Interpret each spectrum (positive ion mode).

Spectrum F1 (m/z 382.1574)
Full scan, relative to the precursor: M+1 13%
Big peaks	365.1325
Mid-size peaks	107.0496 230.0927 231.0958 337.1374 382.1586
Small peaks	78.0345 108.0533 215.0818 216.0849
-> C18H22F2N3O4+ fits the precursor and fragments; [M+H]+ of C18H21F2N3O4. Structure not assigned. Observed at 308 s.

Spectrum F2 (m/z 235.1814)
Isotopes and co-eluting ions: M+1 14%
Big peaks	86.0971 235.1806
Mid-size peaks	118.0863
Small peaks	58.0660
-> C14H23N2O+; most likely C14H22N2O as [M+H]+. No structure assigned. Observed at 500 s.

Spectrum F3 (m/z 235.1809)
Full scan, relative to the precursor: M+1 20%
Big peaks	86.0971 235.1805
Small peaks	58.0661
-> C14H23N2O+; most likely C14H22N2O as [M+H]+. No structure assigned. Observed at 411 s.

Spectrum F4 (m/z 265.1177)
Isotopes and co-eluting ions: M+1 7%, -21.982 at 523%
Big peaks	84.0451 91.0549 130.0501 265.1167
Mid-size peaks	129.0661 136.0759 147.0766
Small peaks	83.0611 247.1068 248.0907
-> Phenylacetylglutamine, NC(=O)CCC(NC(=O)Cc1ccccc1)C(=O)O; C13H16N2O4, [M+H]+. No standard was run. Likely class: Carboxylic acids and derivatives. Observed at 229 s.
Candidates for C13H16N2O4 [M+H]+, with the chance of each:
Phenylacetylglutamine, NC(=O)CCC(NC(=O)Cc1ccccc1)C(=O)O: 95%
none of these: 5%

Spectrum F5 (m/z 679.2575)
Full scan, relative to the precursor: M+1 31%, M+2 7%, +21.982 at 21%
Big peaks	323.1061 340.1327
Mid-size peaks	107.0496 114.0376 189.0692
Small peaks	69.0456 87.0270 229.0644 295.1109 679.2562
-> Composition C30H43N6O8S2+; not identified further. Likely class: Carboxylic acids and derivatives. Observed at 337 s.

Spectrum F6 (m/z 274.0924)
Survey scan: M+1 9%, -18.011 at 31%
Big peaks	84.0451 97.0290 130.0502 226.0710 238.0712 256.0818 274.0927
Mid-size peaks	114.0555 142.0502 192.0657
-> Composition C11H16NO7+; not identified further. Likely class: Carboxylic acids and derivatives. Observed at 580 s.
Candidates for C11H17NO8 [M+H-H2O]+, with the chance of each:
N-Fructosyl pyroglutamate, O=C(O)C1CCC(=O)N1CC1(O)OC(CO)C(O)C1O: 12%
O=C(O)C1CCC(=O)N1CC1(O)OCC(O)C(O)C1O: 7%
O=C(CN1C(=O)CCC1C(=O)O)C(O)C(O)C(O)CO: 4%
none of these: 77%

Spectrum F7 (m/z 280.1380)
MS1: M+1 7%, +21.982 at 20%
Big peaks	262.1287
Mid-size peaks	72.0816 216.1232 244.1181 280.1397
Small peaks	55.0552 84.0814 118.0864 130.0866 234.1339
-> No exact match. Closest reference: a known compound, CC(C)(C)C(N)C(=O)OCC(=O)C(O)C(O)C(O)CO ([M+H]+ 294.1547), shifted by -14.0157 (-CH2). 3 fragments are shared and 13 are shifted. Likely C11H21NO7, observed as [M+H]+. The scaffold is a hypothesis. Observed at 484 s.

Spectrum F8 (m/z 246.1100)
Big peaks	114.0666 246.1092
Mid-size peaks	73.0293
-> Composition C9H16N3O5+; not identified further. Observed at 560 s.

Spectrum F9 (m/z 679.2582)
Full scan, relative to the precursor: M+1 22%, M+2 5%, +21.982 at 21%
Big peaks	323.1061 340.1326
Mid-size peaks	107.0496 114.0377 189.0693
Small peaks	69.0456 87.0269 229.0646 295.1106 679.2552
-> Composition C30H43N6O8S2+; not identified further. Likely class: Carboxylic acids and derivatives. Observed at 334 s.

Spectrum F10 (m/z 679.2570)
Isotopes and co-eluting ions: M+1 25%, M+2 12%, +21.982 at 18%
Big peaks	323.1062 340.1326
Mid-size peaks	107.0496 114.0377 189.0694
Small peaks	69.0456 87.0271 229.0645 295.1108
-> Composition C30H43N6O8S2+; not identified further. Likely class: Carboxylic acids and derivatives. Observed at 303 s.

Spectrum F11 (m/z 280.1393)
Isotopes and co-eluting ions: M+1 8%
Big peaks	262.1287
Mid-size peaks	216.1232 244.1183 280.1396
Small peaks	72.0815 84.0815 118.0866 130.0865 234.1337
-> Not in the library, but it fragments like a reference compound (CC(C)CC(NC(C=O)C(O)C(O)C(O)CO)C(=O)O) offset by -14.0157 = -CH2. 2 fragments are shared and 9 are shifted. Formula C11H21NO7, [M+H]+. The scaffold is a hypothesis. Observed at 487 s.

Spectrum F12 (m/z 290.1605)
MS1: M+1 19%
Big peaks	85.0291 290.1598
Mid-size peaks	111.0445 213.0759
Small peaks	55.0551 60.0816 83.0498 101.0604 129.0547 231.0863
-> [M+H]+ of CAR 6:1;O2, C13H23NO6; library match, given at the level the spectrum supports. (acylcarnitine). Observed at 572 s.

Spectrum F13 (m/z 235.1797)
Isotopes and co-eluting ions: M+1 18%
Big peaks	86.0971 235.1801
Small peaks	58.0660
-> C14H23N2O+; most likely C14H22N2O as [M+H]+. No structure assigned. Observed at 415 s.

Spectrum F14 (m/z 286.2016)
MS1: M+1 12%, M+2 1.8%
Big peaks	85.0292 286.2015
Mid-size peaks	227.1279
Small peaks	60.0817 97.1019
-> Composition C15H28NO4+; not identified further. Likely class: Fatty Acyls. Observed at 243 s.

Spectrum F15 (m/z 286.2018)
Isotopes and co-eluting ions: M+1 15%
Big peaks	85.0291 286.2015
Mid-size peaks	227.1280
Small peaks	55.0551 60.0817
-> Composition C15H28NO4+; not identified further. Likely class: Fatty Acyls. Observed at 238 s.

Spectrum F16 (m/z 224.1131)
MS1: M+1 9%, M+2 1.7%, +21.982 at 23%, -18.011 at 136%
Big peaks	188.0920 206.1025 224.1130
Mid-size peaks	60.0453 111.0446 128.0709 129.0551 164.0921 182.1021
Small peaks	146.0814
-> C8H18NO6+; most likely C8H17NO6 as [M+H]+. No structure assigned. Likely class: Organooxygen compounds. Observed at 540 s.
Candidates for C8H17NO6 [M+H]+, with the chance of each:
N-(1,3,4,5,6-pentahydroxyhexan-2-yl)acetamide, CC(=O)NC(CO)C(O)C(O)C(O)CO: 45%
N-[(2S,3R,4R,5R)-2,3,4,5,6-pentahydroxyhexyl]acetamide, CC(=O)NCC(O)C(O)C(O)C(O)CO: 10%
CC(=O)NC(CO)C(O)C(CO)OCO: 4%
none of these: 41%

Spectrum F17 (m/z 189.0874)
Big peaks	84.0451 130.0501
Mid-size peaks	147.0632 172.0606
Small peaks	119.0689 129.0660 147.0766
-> Aceglutamide, C7H12N2O4, [M+H]+, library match (level 2). SMILES CC(=O)NC(CCC(N)=O)C(=O)O. Belongs to Carboxylic acids and derivatives. Observed at 488 s.

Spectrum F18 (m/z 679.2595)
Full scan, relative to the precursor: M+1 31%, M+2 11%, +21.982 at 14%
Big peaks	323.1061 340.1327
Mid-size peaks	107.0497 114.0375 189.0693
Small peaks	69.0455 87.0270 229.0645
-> Composition C30H43N6O8S2+; not identified further. Likely class: Carboxylic acids and derivatives. Observed at 314 s.

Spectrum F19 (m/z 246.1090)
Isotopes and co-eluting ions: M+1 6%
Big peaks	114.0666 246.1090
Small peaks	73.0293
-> Composition C9H16N3O5+; not identified further. Observed at 559 s.

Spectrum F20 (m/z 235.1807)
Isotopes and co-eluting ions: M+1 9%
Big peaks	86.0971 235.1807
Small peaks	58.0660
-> C14H23N2O+; most likely C14H22N2O as [M+H]+. No structure assigned. Observed at 523 s.

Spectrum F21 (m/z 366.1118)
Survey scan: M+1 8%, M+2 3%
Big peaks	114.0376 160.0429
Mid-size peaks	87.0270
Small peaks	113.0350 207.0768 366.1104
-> C16H20N3O5S+; most likely C16H19N3O5S as [M+H]+. No structure assigned. Likely class: Peptidomimetics. Observed at 273 s.
Candidates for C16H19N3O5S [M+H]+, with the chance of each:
amoxicillin diketopiperazine, CC1(C)SC(C2NC(=O)C(c3ccc(O)cc3)NC2=O)NC1C(=O)O: 18%
none of these: 82%

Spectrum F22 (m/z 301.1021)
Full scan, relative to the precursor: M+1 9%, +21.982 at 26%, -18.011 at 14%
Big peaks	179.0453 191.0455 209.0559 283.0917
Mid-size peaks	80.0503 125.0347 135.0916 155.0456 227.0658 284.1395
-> C12H17N2O7+; most likely C12H16N2O7 as [M+H]+. No structure assigned. Observed at 243 s.

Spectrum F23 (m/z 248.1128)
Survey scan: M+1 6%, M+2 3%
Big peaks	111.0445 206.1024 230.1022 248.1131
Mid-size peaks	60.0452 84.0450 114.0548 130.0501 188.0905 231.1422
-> Composition C10H18NO6+; not identified further. Observed at 257 s.

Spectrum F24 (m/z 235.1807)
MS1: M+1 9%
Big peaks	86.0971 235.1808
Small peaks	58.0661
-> C14H23N2O+; most likely C14H22N2O as [M+H]+. No structure assigned. Observed at 230 s.

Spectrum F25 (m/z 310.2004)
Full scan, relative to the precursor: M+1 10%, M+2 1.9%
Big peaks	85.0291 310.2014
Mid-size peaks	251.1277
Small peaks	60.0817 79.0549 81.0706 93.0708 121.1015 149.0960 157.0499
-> [M+H]+ of CAR 10:3, C17H27NO4 (rule-based lipid annotation). Observed at 229 s.

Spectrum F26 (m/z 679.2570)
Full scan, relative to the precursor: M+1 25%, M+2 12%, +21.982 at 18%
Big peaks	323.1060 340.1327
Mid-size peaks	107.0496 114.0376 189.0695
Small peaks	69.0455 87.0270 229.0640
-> Composition C30H43N6O8S2+; not identified further. Likely class: Carboxylic acids and derivatives. Observed at 303 s.

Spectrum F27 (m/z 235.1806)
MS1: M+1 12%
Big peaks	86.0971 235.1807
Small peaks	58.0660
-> C14H23N2O+; most likely C14H22N2O as [M+H]+. No structure assigned. Observed at 246 s.

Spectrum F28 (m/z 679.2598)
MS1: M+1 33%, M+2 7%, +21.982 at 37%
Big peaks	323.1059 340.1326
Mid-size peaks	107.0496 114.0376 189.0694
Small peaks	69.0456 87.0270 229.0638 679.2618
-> Composition C30H43N6O8S2+; not identified further. Likely class: Carboxylic acids and derivatives. Observed at 341 s.

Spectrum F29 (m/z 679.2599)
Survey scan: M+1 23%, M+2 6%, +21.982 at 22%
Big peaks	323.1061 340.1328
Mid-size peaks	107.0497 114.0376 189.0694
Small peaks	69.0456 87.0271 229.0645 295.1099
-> Composition C30H43N6O8S2+; not identified further. Likely class: Carboxylic acids and derivatives. Observed at 306 s.

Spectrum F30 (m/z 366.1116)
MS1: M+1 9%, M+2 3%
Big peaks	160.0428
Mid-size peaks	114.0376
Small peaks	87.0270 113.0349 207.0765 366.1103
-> C16H20N3O5S+; most likely C16H19N3O5S as [M+H]+. No structure assigned. Likely class: Peptidomimetics. Observed at 350 s.
Candidates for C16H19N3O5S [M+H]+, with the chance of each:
amoxicillin diketopiperazine, CC1(C)SC(C2NC(=O)C(c3ccc(O)cc3)NC2=O)NC1C(=O)O: 18%
none of these: 82%

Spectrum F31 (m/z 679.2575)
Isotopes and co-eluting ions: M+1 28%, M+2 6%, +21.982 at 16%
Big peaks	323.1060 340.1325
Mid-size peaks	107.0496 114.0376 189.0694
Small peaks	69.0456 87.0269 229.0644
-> Composition C30H43N6O8S2+; not identified further. Likely class: Carboxylic acids and derivatives. Observed at 309 s.

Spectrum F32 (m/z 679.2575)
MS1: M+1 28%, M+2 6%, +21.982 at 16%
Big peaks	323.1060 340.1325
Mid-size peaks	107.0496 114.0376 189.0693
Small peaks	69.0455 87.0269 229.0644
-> Composition C30H43N6O8S2+; not identified further. Likely class: Carboxylic acids and derivatives. Observed at 310 s.

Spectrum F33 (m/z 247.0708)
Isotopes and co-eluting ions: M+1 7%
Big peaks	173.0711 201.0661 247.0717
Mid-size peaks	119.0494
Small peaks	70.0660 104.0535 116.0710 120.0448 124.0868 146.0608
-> C12H11N2O4+; most likely C12H10N2O4 as [M+H]+. No structure assigned. Observed at 385 s.

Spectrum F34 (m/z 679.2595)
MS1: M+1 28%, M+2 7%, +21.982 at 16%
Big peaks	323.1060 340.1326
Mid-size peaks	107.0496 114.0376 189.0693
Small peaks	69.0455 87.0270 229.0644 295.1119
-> Composition C30H43N6O8S2+; not identified further. Likely class: Carboxylic acids and derivatives. Observed at 330 s.

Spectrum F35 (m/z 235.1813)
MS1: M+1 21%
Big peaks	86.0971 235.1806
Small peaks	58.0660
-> C14H23N2O+; most likely C14H22N2O as [M+H]+. No structure assigned. Observed at 392 s.

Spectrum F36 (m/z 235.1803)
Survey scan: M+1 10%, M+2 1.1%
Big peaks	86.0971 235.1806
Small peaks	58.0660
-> C14H23N2O+; most likely C14H22N2O as [M+H]+. No structure assigned. Observed at 306 s.

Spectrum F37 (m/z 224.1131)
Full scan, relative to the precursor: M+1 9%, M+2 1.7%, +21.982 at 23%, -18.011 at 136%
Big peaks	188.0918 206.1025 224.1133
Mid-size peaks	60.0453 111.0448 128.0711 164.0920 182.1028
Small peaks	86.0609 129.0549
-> C8H18NO6+; most likely C8H17NO6 as [M+H]+. No structure assigned. Likely class: Organooxygen compounds. Observed at 540 s.
Candidates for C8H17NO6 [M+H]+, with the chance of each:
N-(1,3,4,5,6-pentahydroxyhexan-2-yl)acetamide, CC(=O)NC(CO)C(O)C(O)C(O)CO: 45%
N-[(2S,3R,4R,5R)-2,3,4,5,6-pentahydroxyhexyl]acetamide, CC(=O)NCC(O)C(O)C(O)C(O)CO: 10%
CC(=O)NC(CO)C(O)C(CO)OCO: 4%
none of these: 41%

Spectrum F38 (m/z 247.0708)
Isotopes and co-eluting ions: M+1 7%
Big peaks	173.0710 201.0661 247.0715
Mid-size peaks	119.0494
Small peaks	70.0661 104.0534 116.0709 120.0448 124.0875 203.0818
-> C12H11N2O4+; most likely C12H10N2O4 as [M+H]+. No structure assigned. Observed at 384 s.

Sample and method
Sample origin: Homo sapiens
Instrument: Thermo Q Exactive HF hybrid Orbitrap
Study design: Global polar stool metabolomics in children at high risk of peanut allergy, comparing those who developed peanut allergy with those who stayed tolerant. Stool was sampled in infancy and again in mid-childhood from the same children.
Time: infancy
Material: feces
Clinical group: not peanut allergic (tolerant)
This injection: chromatography: HILIC; SeQuant ZIC-pHILIC (150 x 2.1 mm,5um); allergic infant: Tolerant infant
Title: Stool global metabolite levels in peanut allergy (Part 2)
